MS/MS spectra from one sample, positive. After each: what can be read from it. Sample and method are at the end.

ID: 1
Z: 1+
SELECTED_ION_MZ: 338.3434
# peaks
95.0861 = 69 C7H11+
97.1017 = 128 C7H13+
111.1175 = 87 C8H15+
114.0920 = 82 C6H12NO+
128.1078 = 70 C7H14NO+
135.1176 = 67 C10H15+
149.1335 = 62 C11H17+
303.3062 = 192 C22H39+ (H2O + NH3 lost)
321.3170 = 199 C22H41O+ (NH3 lost)
338.3436 = 1000 C22H44NO+ precursor
$$$$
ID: FA 22:1 amide, C22H43NO, [M+H]+ (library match). The chain is known only by its carbons and double bonds. Elutes at 14.3 min.

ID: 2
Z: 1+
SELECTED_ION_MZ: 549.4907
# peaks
95.0861 = 406 C7H11+
97.1018 = 232 C7H13+
109.1018 = 250 C8H13+
121.1019 = 182 C9H13+
123.1176 = 167 C9H15+
135.1177 = 163 C10H15+
137.1333 = 123 C10H17+
237.2228 = 206 C16H29O+
239.2383 = 141 C16H31O+
549.4911 = 1000 C35H65O4+ precursor
$$$$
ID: Ion C35H65O4+, likely [M+H-H2O]+ of C35H66O5; structure open. Confidence 0.92. Elutes at 14.9 min.

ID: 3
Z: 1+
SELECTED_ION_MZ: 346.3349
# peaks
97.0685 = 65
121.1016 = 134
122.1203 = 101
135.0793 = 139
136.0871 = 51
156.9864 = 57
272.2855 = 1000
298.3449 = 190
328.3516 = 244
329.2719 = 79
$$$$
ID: No confident match or formula. Elutes at 10.2 min.

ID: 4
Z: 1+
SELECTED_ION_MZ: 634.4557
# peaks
121.0653 = 215 C8H9O+
133.0867 = 1000 C6H13O3+
157.9003 = 64
163.1140 = 85
165.0917 = 239 C10H13O2+
177.1135 = 189 C8H17O4+
209.1190 = 118 C12H17O3+
247.2069 = 430 C17H27O+
291.2336 = 725 C19H31O2+
335.2604 = 140 C21H35O3+
$$$$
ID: Nonoxynol-9, CCCCCCCCCc1ccc(OCCOCCOCCOCCOCCOCCOCCOCCOCCO)cc1 or a close isomer (C33H60O10, [M+NH4]+). Class: Phenol ethers. Confidence 0.97. Elutes at 13.7 min.
Ranked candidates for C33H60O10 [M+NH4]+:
- Nonoxynol-9, CCCCCCCCCc1ccc(OCCOCCOCCOCCOCCOCCOCCOCCOCCO)cc1, p=0.32
- CCC(C)CC(C)(CC)c1ccc(OCCOCCOCCOCCOCCOCCOCCOCCOCCO)cc1, p=0.06
- CCC(C)CCC(CC)c1ccc(OCCOCCOCCOCCOCCOCCOCCOCCOCCO)cc1, p=0.05
- CCCCCCC(C)(C)c1ccc(OCCOCCOCCOCCOCCOCCOCCOCCOCCO)cc1, p=0.04
- not listed, p=0.53

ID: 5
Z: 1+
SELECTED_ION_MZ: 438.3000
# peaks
155.0111 = 44 C3H8O5P+
266.2854 = 1000 C18H36N+
284.2962 = 379 C18H38NO+
364.2626 = 139 C18H39NO4P+ (C3H6O2 lost)
420.2894 = 181 C21H43NO5P+ (H2O lost)
438.2990 = 228 C21H45NO6P+ precursor
$$$$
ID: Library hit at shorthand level: LPE O-16:1 | C21H44NO6P | [M+H]+. Double-bond position and branching are not determined. Compound class: ether lysophosphatidylethanolamine. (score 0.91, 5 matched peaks). Elutes at 8.7 min.

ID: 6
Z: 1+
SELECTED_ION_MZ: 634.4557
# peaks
121.0649 = 125 C8H9O+
131.0711 = 91 C6H11O3+
133.0867 = 1000 C6H13O3+
147.0810 = 111 C10H11O+
165.0915 = 188 C10H13O2+
177.1126 = 197 C8H17O4+
247.2073 = 413 C17H27O+
273.2194 = 81
291.2339 = 719 C19H31O2+
474.1405 = 63
$$$$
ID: Nonoxynol-9, CCCCCCCCCc1ccc(OCCOCCOCCOCCOCCOCCOCCOCCOCCO)cc1 or a close isomer (C33H60O10, [M+NH4]+). Class: Phenol ethers. Confidence 0.97. Elutes at 13.9 min.
Ranked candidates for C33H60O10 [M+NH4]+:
- Nonoxynol-9, CCCCCCCCCc1ccc(OCCOCCOCCOCCOCCOCCOCCOCCOCCO)cc1, p=0.32
- CCC(C)CC(C)(CC)c1ccc(OCCOCCOCCOCCOCCOCCOCCOCCOCCO)cc1, p=0.06
- CCC(C)CCC(CC)c1ccc(OCCOCCOCCOCCOCCOCCOCCOCCOCCO)cc1, p=0.05
- CCCCCCC(C)(C)c1ccc(OCCOCCOCCOCCOCCOCCOCCOCCOCCO)cc1, p=0.04
- not listed, p=0.53

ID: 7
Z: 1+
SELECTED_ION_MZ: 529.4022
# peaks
104.1076 = 540 C5H14NO+
184.0744 = 1000 C9H12O4+•
258.1115 = 27
346.3352 = 29
511.3916 = 94 C32H51N2O3+ (H2O lost)
529.4025 = 288 C32H53N2O4+ precursor
$$$$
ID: Level 4: C32H53N2O4+. Elutes at 8.2 min.

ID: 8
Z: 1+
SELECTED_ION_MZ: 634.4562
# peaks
121.0653 = 228 C8H9O+
131.0714 = 89 C6H11O3+
133.0866 = 1000 C6H13O3+
147.0816 = 105 C10H11O+
165.0916 = 279 C10H13O2+
177.1129 = 263 C8H17O4+
209.1197 = 105
247.2071 = 456 C17H27O+
273.2245 = 72
291.2333 = 744 C19H31O2+
$$$$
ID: Nonoxynol-9, CCCCCCCCCc1ccc(OCCOCCOCCOCCOCCOCCOCCOCCOCCO)cc1 or a close isomer (C33H60O10, [M+NH4]+). Class: Phenol ethers. Confidence 0.99. Elutes at 7.3 min.
Ranked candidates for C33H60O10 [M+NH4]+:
- Nonoxynol-9, CCCCCCCCCc1ccc(OCCOCCOCCOCCOCCOCCOCCOCCOCCO)cc1, p=0.38
- CCC(C)CC(C)(CC)c1ccc(OCCOCCOCCOCCOCCOCCOCCOCCOCCO)cc1, p=0.06
- CCC(C)CCC(CC)c1ccc(OCCOCCOCCOCCOCCOCCOCCOCCOCCO)cc1, p=0.05
- CCCCCCC(C)(C)c1ccc(OCCOCCOCCOCCOCCOCCOCCOCCOCCO)cc1, p=0.04
- not listed, p=0.47

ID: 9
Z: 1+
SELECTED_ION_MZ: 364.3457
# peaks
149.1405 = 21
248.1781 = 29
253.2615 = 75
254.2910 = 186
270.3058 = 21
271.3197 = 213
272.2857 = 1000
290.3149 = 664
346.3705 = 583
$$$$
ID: No confident match or formula. Elutes at 10.2 min.

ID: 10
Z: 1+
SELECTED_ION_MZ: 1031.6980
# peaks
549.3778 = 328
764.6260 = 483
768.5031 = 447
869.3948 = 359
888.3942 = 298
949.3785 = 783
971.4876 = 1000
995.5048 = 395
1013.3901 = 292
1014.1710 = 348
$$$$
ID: Unassigned. Elutes at 14.9 min.

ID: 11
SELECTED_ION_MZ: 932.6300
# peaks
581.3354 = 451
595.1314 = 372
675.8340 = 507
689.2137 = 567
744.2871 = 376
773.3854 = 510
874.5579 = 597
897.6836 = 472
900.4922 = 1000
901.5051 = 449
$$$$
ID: Unknown. Elutes at 13.3 min.

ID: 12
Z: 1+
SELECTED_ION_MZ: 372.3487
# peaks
106.0873 = 10 C4H12NO2+
118.9879 = 6
122.0823 = 12 C4H12NO3+
237.1071 = 6
286.3117 = 6 C18H40NO+ (C4H6O2 lost)
298.8556 = 6
312.3281 = 117 C20H42NO+ (C2H4O2 lost)
324.3281 = 27 C21H42NO+ (CH4O2 lost)
354.3386 = 33 C22H44NO2+ (H2O lost)
372.3511 = 1000 C22H46NO3+ precursor
$$$$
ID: Composition C22H46NO3+; not identified further. Confidence 1.00. Elutes at 12.9 min.
Ranked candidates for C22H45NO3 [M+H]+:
- N,N-bis(2-hydroxyethyl)octadec-9-en-1-amine oxide, CCCCCCCCC=CCCCCCCCC[N+]([O-])(CCO)CCO, p=0.24
- not listed, p=0.76

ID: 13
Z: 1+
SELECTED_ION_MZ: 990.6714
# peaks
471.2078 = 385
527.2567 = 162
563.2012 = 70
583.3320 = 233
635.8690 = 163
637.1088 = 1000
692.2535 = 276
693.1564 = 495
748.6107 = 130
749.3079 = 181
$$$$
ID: Not annotated. Elutes at 14.9 min.

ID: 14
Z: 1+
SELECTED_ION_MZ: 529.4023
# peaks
104.1075 = 495 C5H14NO+
184.0743 = 1000 C9H12O4+•
258.1111 = 25
346.3364 = 23
511.3924 = 93 C32H51N2O3+ (H2O lost)
529.4040 = 262 C32H53N2O4+ precursor
$$$$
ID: Precursor ion composition C32H53N2O4+; no structure assigned. Elutes at 8.4 min.

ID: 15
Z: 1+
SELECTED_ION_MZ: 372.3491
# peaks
122.0819 = 10 C4H12NO3+
151.1851 = 5
286.3126 = 10 C18H40NO+ (C4H6O2 lost)
312.3277 = 120 C20H42NO+ (C2H4O2 lost)
324.3286 = 35 C21H42NO+ (CH4O2 lost)
354.3397 = 26 C22H44NO2+ (H2O lost)
372.3491 = 1000 C22H46NO3+ precursor
$$$$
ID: Composition C22H46NO3+; not identified further. Confidence 1.00. Elutes at 12.7 min.
Ranked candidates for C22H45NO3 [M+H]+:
- N,N-bis(2-hydroxyethyl)octadec-9-en-1-amine oxide, CCCCCCCCC=CCCCCCCCC[N+]([O-])(CCO)CCO, p=0.24
- not listed, p=0.76

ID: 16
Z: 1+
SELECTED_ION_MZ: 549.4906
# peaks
95.0860 = 387 C7H11+
97.1016 = 225 C7H13+
109.1017 = 231 C8H13+
111.1172 = 112 C8H15+
121.1016 = 143 C9H13+
123.1174 = 175 C9H15+
135.1177 = 163 C10H15+
137.1331 = 124 C10H17+
237.2222 = 125 C16H29O+
549.4908 = 1000 C35H65O4+ precursor
$$$$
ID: Composition C35H65O4+; not identified further. Confidence 0.99. Elutes at 14.7 min.

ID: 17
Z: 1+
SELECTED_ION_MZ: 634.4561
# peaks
121.0658 = 120 C8H9O+
131.0715 = 84 C6H11O3+
133.0868 = 1000 C6H13O3+
147.0815 = 81 C10H11O+
165.0925 = 182 C10H13O2+
177.1130 = 226 C8H17O4+
209.1196 = 136
247.2076 = 458 C17H27O+
291.2336 = 691 C19H31O2+
491.2991 = 93
$$$$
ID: Nonoxynol-9, CCCCCCCCCc1ccc(OCCOCCOCCOCCOCCOCCOCCOCCOCCO)cc1 or a close isomer (C33H60O10, [M+NH4]+). Class: Phenol ethers. Confidence 0.97. Elutes at 12.9 min.
Ranked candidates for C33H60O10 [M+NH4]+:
- Nonoxynol-9, CCCCCCCCCc1ccc(OCCOCCOCCOCCOCCOCCOCCOCCOCCO)cc1, p=0.32
- CCC(C)CC(C)(CC)c1ccc(OCCOCCOCCOCCOCCOCCOCCOCCOCCO)cc1, p=0.06
- CCC(C)CCC(CC)c1ccc(OCCOCCOCCOCCOCCOCCOCCOCCOCCO)cc1, p=0.05
- CCCCCCC(C)(C)c1ccc(OCCOCCOCCOCCOCCOCCOCCOCCOCCO)cc1, p=0.04
- not listed, p=0.53

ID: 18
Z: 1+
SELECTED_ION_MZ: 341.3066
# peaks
95.0860 = 95 C7H11+
97.1016 = 59 C7H13+
109.1018 = 56 C8H13+
111.1173 = 31 C8H15+
123.1177 = 26 C9H15+
128.9544 = 16
137.1335 = 24 C10H17+
267.2697 = 39 C18H35O+ (C3H6O2 lost)
285.2806 = 91 C18H37O2+ (C3H4O lost)
341.3068 = 1000 C21H41O3+ precursor
$$$$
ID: Composition C21H41O3+; not identified further. Confidence 1.00. Elutes at 12.0 min.

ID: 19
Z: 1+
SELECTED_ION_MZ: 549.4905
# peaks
95.0860 = 441 C7H11+
97.1017 = 220 C7H13+
109.1016 = 260 C8H13+
121.1019 = 213 C9H13+
123.1175 = 197 C9H15+
135.1177 = 167 C10H15+
219.2121 = 137 C16H27+
237.2231 = 172 C16H29O+
239.2382 = 126 C16H31O+
549.4906 = 1000 C35H65O4+ precursor
$$$$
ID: Composition C35H65O4+; not identified further. Class: Glycerolipids. Confidence 0.99. Elutes at 15.3 min.

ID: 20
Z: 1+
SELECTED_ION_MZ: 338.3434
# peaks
95.0860 = 89
97.1017 = 150 C7H13+
111.1174 = 100 C8H15+
114.0919 = 97 C6H12NO+
128.1077 = 92 C7H14NO+
135.1176 = 84 C10H15+
149.1333 = 75 C11H17+
303.3063 = 258 C22H39+ (H2O + NH3 lost)
321.3169 = 266 C22H41O+ (NH3 lost)
338.3436 = 1000 C22H44NO+ precursor
$$$$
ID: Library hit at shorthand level: FA 22:1 amide | C22H43NO | [M+H]+. Elutes at 14.1 min.

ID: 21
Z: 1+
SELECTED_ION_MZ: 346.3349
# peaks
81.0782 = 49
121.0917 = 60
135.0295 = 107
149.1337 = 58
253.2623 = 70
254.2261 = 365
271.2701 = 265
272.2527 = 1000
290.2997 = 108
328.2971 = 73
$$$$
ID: Unknown. Elutes at 10.0 min.

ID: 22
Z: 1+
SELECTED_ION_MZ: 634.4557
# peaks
121.0647 = 128 C8H9O+
133.0868 = 1000 C6H13O3+
147.0808 = 104 C10H11O+
149.0959 = 103
165.0923 = 288 C10H13O2+
177.1137 = 248 C8H17O4+
247.2071 = 428 C17H27O+
273.2235 = 66 C19H29O+
291.2336 = 709 C19H31O2+
522.8489 = 65
$$$$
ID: Nonoxynol-9, CCCCCCCCCc1ccc(OCCOCCOCCOCCOCCOCCOCCOCCOCCO)cc1 or a close isomer (C33H60O10, [M+NH4]+). Class: Phenol ethers. Confidence 0.99. Elutes at 11.1 min.
Ranked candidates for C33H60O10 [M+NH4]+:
- Nonoxynol-9, CCCCCCCCCc1ccc(OCCOCCOCCOCCOCCOCCOCCOCCOCCO)cc1, p=0.33
- CCC(C)CC(C)(CC)c1ccc(OCCOCCOCCOCCOCCOCCOCCOCCOCCO)cc1, p=0.06
- CCC(C)CCC(CC)c1ccc(OCCOCCOCCOCCOCCOCCOCCOCCOCCO)cc1, p=0.05
- CCCCCCC(C)(C)c1ccc(OCCOCCOCCOCCOCCOCCOCCOCCOCCO)cc1, p=0.04
- not listed, p=0.52

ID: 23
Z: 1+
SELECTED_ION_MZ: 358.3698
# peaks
88.1099 = 44
145.1164 = 129
210.1568 = 64
248.2037 = 145
266.3293 = 148
267.8795 = 75
284.2613 = 247
289.9203 = 85
340.3584 = 1000 C22H46NO+ (H2O lost)
341.2246 = 214
$$$$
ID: Composition C22H48NO2+; not identified further. Confidence 0.97. Elutes at 15.3 min.

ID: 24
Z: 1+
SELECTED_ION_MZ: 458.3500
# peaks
121.0656 = 643 C8H9O+
133.0867 = 1000
147.0806 = 111 C10H11O+
165.0922 = 765 C10H13O2+
209.1190 = 372 C12H17O3+
227.1278 = 122
247.2077 = 360 C17H27O+
271.1550 = 134 C14H23O5+
291.2337 = 456
315.1819 = 909 C16H27O6+
$$$$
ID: Ion C25H48NO6+, likely [M+NH4]+ of C25H44O6; structure open. Confidence 0.99. Elutes at 7.5 min.
Ranked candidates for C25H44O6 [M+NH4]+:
- CCCCCCC(C)(C)c1ccc(OCCOCCOCCOCCOCCO)cc1, p=0.43
- CCCCCCCCCc1ccc(OCCOCCOCCOCCOCCO)cc1, p=0.11
- CCCCCC(C)(CC)c1ccc(OCCOCCOCCOCCOCCO)cc1, p=0.04
- CCC(C)CCC(CC)c1ccc(OCCOCCOCCOCCOCCO)cc1, p=0.04
- not listed, p=0.38

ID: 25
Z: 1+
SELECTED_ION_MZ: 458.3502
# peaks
121.0654 = 709 C8H9O+
133.0867 = 978
147.0811 = 195 C10H11O+
165.0918 = 852 C10H13O2+
177.1126 = 231
209.1189 = 370 C12H17O3+
247.2069 = 302 C17H27O+
291.2337 = 520
315.1820 = 1000 C16H27O6+
441.3233 = 151 C25H45O6+ (NH3 lost)
$$$$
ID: Ion C25H48NO6+, likely [M+NH4]+ of C25H44O6; structure open. Confidence 1.00. Elutes at 7.3 min.
Ranked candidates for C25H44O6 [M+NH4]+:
- CCCCCCC(C)(C)c1ccc(OCCOCCOCCOCCOCCO)cc1, p=0.43
- CCCCCCCCCc1ccc(OCCOCCOCCOCCOCCO)cc1, p=0.11
- CCCCCC(C)(CC)c1ccc(OCCOCCOCCOCCOCCO)cc1, p=0.04
- CCC(C)CCC(CC)c1ccc(OCCOCCOCCOCCOCCO)cc1, p=0.04
- not listed, p=0.38

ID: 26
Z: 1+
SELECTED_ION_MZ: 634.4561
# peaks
121.0650 = 159 C8H9O+
133.0866 = 1000 C6H13O3+
165.0916 = 180 C10H13O2+
177.1132 = 239 C8H17O4+
247.2073 = 395 C17H27O+
283.6919 = 66
286.1508 = 69 C10H24NO8+
291.2332 = 657 C19H31O2+
495.8376 = 68
626.5430 = 88
$$$$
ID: Nonoxynol-9, CCCCCCCCCc1ccc(OCCOCCOCCOCCOCCOCCOCCOCCOCCO)cc1 or a close isomer (C33H60O10, [M+NH4]+). Class: Phenol ethers. Confidence 0.96. Elutes at 10.8 min.
Ranked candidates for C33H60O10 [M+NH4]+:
- Nonoxynol-9, CCCCCCCCCc1ccc(OCCOCCOCCOCCOCCOCCOCCOCCOCCO)cc1, p=0.32
- CCC(C)CC(C)(CC)c1ccc(OCCOCCOCCOCCOCCOCCOCCOCCOCCO)cc1, p=0.06
- CCC(C)CCC(CC)c1ccc(OCCOCCOCCOCCOCCOCCOCCOCCOCCO)cc1, p=0.05
- CCCCCCC(C)(C)c1ccc(OCCOCCOCCOCCOCCOCCOCCOCCOCCO)cc1, p=0.04
- not listed, p=0.53

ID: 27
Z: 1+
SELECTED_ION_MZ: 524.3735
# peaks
104.1075 = 612 C5H14NO+
184.0744 = 1000 C5H15NO4P+
258.1116 = 33
341.3067 = 35
506.3630 = 103 C26H53NO6P+ (H2O lost)
524.3739 = 295 C26H55NO7P+ precursor
$$$$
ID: LPC 18:0, C26H54NO7P, [M+H]+; lysophosphatidylcholine by its class-specific fragments. Elutes at 9.4 min.

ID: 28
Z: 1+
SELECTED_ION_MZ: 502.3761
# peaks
121.0653 = 379 C8H9O+
133.0866 = 1000
165.0919 = 550 C10H13O2+
177.1131 = 231
209.1202 = 214 C15H15N+•
247.2072 = 302 C17H27O+
264.2676 = 207
291.2332 = 668
359.2094 = 416 C18H31O7+
485.3494 = 150 C27H49O7+ (NH3 lost)
$$$$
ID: Composition C27H52NO7+; not identified further. Class: Benzene and substituted derivatives. Confidence 1.00. Elutes at 13.1 min.

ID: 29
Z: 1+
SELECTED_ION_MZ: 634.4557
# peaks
121.0653 = 236 C8H9O+
133.0868 = 1000 C6H13O3+
147.0806 = 106 C10H11O+
154.8258 = 99
165.0922 = 336 C10H13O2+
177.1131 = 282 C8H17O4+
184.0748 = 141 C9H12O4+•
191.1075 = 113 C12H15O2+
247.2075 = 585 C17H27O+
291.2338 = 679 C19H31O2+
$$$$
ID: Nonoxynol-9, CCCCCCCCCc1ccc(OCCOCCOCCOCCOCCOCCOCCOCCOCCO)cc1 or a close isomer (C33H60O10, [M+NH4]+). Confidence 0.96. Elutes at 13.5 min.
Ranked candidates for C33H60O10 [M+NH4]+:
- Nonoxynol-9, CCCCCCCCCc1ccc(OCCOCCOCCOCCOCCOCCOCCOCCOCCO)cc1, p=0.32
- CCC(C)CC(C)(CC)c1ccc(OCCOCCOCCOCCOCCOCCOCCOCCOCCO)cc1, p=0.06
- CCC(C)CCC(CC)c1ccc(OCCOCCOCCOCCOCCOCCOCCOCCOCCO)cc1, p=0.05
- CCCCCCC(C)(C)c1ccc(OCCOCCOCCOCCOCCOCCOCCOCCOCCO)cc1, p=0.04
- not listed, p=0.53

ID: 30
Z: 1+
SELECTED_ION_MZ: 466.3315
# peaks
155.0114 = 34
294.3171 = 1000 C20H40N+
312.3277 = 394 C20H42NO+
392.2945 = 125 C20H43NO4P+ (C3H6O2 lost)
448.3206 = 212 C23H47NO5P+ (H2O lost)
466.3315 = 243 C23H49NO6P+ precursor
$$$$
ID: Ion C23H49NO6P+, likely [M+H]+ of C23H48NO6P; structure open. Class: Glycerophospholipids. Confidence 0.98. Elutes at 10.5 min.

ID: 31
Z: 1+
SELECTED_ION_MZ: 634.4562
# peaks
121.0657 = 158 C8H9O+
131.0709 = 69 C6H11O3+
133.0867 = 1000 C6H13O3+
165.0916 = 179 C10H13O2+
177.1131 = 268 C8H17O4+
209.1179 = 147 C12H17O3+
247.2071 = 408 C17H27O+
291.2338 = 599 C19H31O2+
319.0147 = 96
323.9796 = 87
$$$$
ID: Nonoxynol-9, CCCCCCCCCc1ccc(OCCOCCOCCOCCOCCOCCOCCOCCOCCO)cc1 or a close isomer (C33H60O10, [M+NH4]+). Class: Phenol ethers. Confidence 0.96. Elutes at 12.7 min.
Ranked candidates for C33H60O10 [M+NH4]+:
- Nonoxynol-9, CCCCCCCCCc1ccc(OCCOCCOCCOCCOCCOCCOCCOCCOCCO)cc1, p=0.32
- CCC(C)CC(C)(CC)c1ccc(OCCOCCOCCOCCOCCOCCOCCOCCOCCO)cc1, p=0.06
- CCC(C)CCC(CC)c1ccc(OCCOCCOCCOCCOCCOCCOCCOCCOCCO)cc1, p=0.05
- CCCCCCC(C)(C)c1ccc(OCCOCCOCCOCCOCCOCCOCCOCCOCCO)cc1, p=0.04
- not listed, p=0.53

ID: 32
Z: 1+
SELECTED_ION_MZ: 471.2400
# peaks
107.0497 = 364 C7H7O+
149.0606 = 158 C9H9O2+
159.0814 = 63 C11H11O+
163.1127 = 833 C11H15O+
201.0922 = 26
205.1234 = 45 C13H17O2+
309.1350 = 183 C16H21O6+
365.1985 = 27
415.1772 = 61 C23H27O7+ (C4H8 lost)
471.2403 = 1000 C27H35O7+ precursor
$$$$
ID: Composition C27H35O7+; not identified further. Confidence 0.97. Elutes at 13.2 min.

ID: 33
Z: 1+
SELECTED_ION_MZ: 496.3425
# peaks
104.1076 = 557 C5H14NO+
184.0744 = 1000 C5H15NO4P+
258.1116 = 28
313.2754 = 30
478.3319 = 99 C24H49NO6P+ (H2O lost)
496.3426 = 280 C24H51NO7P+ precursor
$$$$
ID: LPC 16:0, C24H50NO7P, [M+H]+; lysophosphatidylcholine by its class-specific fragments. Branching and the place of the chain on the backbone are not determined. Elutes at 7.6 min.

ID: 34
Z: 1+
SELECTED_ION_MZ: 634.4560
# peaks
121.0652 = 207 C8H9O+
131.0705 = 105 C6H11O3+
133.0867 = 1000 C6H13O3+
147.0806 = 117 C10H11O+
165.0918 = 302 C10H13O2+
177.1136 = 267 C8H17O4+
184.0745 = 171 C9H12O4+•
209.1166 = 108
247.2071 = 497 C17H27O+
291.2335 = 810 C19H31O2+
$$$$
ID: Nonoxynol-9, CCCCCCCCCc1ccc(OCCOCCOCCOCCOCCOCCOCCOCCOCCO)cc1 or a close isomer (C33H60O10, [M+NH4]+). Class: Phenol ethers. Confidence 0.99. Elutes at 7.5 min.
Ranked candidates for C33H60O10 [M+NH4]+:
- Nonoxynol-9, CCCCCCCCCc1ccc(OCCOCCOCCOCCOCCOCCOCCOCCOCCO)cc1, p=0.37
- CCC(C)CC(C)(CC)c1ccc(OCCOCCOCCOCCOCCOCCOCCOCCOCCO)cc1, p=0.06
- CCC(C)CCC(CC)c1ccc(OCCOCCOCCOCCOCCOCCOCCOCCOCCO)cc1, p=0.05
- CCCCCCC(C)(C)c1ccc(OCCOCCOCCOCCOCCOCCOCCOCCOCCO)cc1, p=0.04
- not listed, p=0.48

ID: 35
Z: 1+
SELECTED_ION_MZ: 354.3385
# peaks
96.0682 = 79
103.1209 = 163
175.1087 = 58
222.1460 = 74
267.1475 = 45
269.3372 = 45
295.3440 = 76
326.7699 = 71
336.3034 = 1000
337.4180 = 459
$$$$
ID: Composition C22H44NO2+; not identified further. Confidence 0.94. Elutes at 7.9 min.

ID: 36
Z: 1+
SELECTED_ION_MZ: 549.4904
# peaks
95.0861 = 330 C7H11+
97.1017 = 182 C7H13+
109.1018 = 244 C8H13+
111.1177 = 134 C8H15+
121.1017 = 164 C9H13+
123.1175 = 177 C9H15+
135.1179 = 139 C10H15+
237.2228 = 135 C16H29O+
239.2386 = 117 C16H31O+
549.4913 = 1000 C35H65O4+ precursor
$$$$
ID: Ion C35H65O4+, likely [M+H-H2O]+ of C35H66O5; structure open. Confidence 0.91. Elutes at 15.1 min.

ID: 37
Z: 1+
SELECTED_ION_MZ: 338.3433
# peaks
95.0860 = 69
97.1017 = 111 C7H13+
111.1173 = 85 C8H15+
114.0919 = 80 C6H12NO+
128.1076 = 67 C7H14NO+
135.1176 = 60 C10H15+
149.1333 = 59 C11H17+
303.3060 = 194 C22H39+ (H2O + NH3 lost)
321.3168 = 199 C22H41O+ (NH3 lost)
338.3435 = 1000 C22H44NO+ precursor
$$$$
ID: [M+H]+ of FA 22:1 amide, C22H43NO; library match, given at the level the spectrum supports. Elutes at 13.9 min.

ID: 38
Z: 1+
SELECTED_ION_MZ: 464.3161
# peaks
155.0113 = 36
292.3016 = 1000 C20H38N+
310.3122 = 434 C20H40NO+
390.2792 = 126 C20H41NO4P+ (C3H6O2 lost)
446.3047 = 245 C23H45NO5P+ (H2O lost)
464.3139 = 314 C23H47NO6P+ precursor
$$$$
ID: [M+H]+ of LPE O-18:2, C23H46NO6P. Confidence 0.95. Elutes at 8.8 min.

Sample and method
Sample origin: Homo sapiens
Instrument: LTQ Orbitrap Velos
Material: cells
Treatment: viral protein orf10 plasmid
Strain: HEK293T
Time: 48 h
Dataset: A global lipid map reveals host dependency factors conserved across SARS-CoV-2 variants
